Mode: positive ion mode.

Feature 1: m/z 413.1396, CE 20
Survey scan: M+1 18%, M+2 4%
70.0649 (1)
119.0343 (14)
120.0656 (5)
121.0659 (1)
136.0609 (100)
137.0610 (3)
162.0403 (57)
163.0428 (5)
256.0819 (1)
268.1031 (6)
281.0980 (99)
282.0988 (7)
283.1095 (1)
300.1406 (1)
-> Level 3: C15H20N6O8 | [M+H]+ | N6-Threonylcarbamoyladenosine or isomer | C(NC(=O)Nc1ncnc2c1ncn2C1OC(CO)C(O)C1O)(C(=O)O)C(C)O. Class: Nucleosides, nucleotides, and analogues / Purine nucleosides. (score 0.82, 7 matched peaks). RT 361 s.
Assigned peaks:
  120.0656 C4H10NO3+
  162.0403 C6H4N5O+
  281.0980 C10H13N6O4+

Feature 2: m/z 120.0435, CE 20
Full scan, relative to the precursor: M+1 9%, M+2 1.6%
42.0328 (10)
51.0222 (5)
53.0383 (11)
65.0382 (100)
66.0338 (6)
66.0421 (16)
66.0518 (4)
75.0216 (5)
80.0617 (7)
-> The ion is C7H6NO+. May be an in-source fragment. RT 360 s.
Assigned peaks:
  51.0222 C4H3+ loss of C3H3NO
  53.0383 C4H5+ loss of C3HNO
  65.0382 C5H5+ loss of C2HNO
  66.0338 C4H4N+ loss of C3H2O

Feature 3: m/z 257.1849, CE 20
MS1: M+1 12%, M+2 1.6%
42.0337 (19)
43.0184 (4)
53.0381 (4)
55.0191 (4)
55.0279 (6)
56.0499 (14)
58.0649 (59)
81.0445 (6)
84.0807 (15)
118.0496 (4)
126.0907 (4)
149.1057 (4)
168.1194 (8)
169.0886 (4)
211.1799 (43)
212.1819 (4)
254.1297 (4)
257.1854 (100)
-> The ion is C13H25N2O3+. RT 362 s.
Assigned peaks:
  42.0337 C2H4N+
  43.0184 C2H3O+
  53.0381 C4H5+
  55.0279 C2H3N2+
  56.0499 C3H6N+
  58.0649 C3H8N+
  81.0445 C4H5N2+
  84.0807 C5H10N+
  118.0496 C4H8NO3+
  126.0907 C7H12NO+
  211.1799 C12H23N2O+ loss of CH2O2
  257.1854 precursor

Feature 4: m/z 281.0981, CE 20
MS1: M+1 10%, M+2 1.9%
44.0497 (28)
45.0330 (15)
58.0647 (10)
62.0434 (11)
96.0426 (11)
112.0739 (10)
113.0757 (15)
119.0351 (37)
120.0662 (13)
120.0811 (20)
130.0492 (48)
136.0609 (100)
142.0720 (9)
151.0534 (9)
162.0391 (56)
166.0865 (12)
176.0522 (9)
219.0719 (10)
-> The ion is C10H13N6O4+. RT 362 s.
Assigned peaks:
  44.0497 C2H6N+
  45.0330 C2H5O+
  58.0647 C3H8N+
  119.0351 C5H3N4+
  130.0492 C5H8NO3+
Ranked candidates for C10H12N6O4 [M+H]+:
  3-hydroxy-2-(7H-purin-6-ylcarbamoylamino)butanoic acid, CC(O)C(NC(=O)Nc1ncnc2nc[nH]c12)C(=O)O, p=29%
  5-(6-aminopurin-9-yl)-3,4-dihydroxyoxolane-2-carboxamide, NC(=O)C1OC(n2cnc3c(N)ncnc32)C(O)C1O, p=15%
  2-(6-diazenylpurin-9-yl)-5-(hydroxymethyl)oxolane-3,4-diol, N=Nc1ncnc2c1ncn2C1OC(CO)C(O)C1O, p=4%
  CC(O)C(NC(=O)Nc1ncnc2[nH]ncc12)C(=O)O, p=4%
  something else, p=48%

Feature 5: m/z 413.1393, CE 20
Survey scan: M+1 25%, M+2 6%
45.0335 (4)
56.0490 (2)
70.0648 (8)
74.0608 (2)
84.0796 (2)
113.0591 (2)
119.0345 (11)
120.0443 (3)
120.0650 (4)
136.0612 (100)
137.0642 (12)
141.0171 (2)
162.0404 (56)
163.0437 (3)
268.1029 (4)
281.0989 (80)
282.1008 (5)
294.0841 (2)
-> Tentative: N6-Threonylcarbamoyladenosine (C15H20N6O8, [M+H]+), CC(O)C(NC(=O)Nc1ncnc2c1ncn2C1OC(CO)C(O)C1O)C(=O)O, or a close isomer. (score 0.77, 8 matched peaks). RT 361 s.
Assigned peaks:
  119.0345 C5H3N4+
  120.0650 C4H10NO3+
  136.0612 C5H6N5+
  162.0404 C6H4N5O+
  281.0989 C10H13N6O4+

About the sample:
Source: Homo sapiens
MS platform: Bruker TIMS tof MS
Material: urine
Extract: FASP residue (concentrate)
Sample: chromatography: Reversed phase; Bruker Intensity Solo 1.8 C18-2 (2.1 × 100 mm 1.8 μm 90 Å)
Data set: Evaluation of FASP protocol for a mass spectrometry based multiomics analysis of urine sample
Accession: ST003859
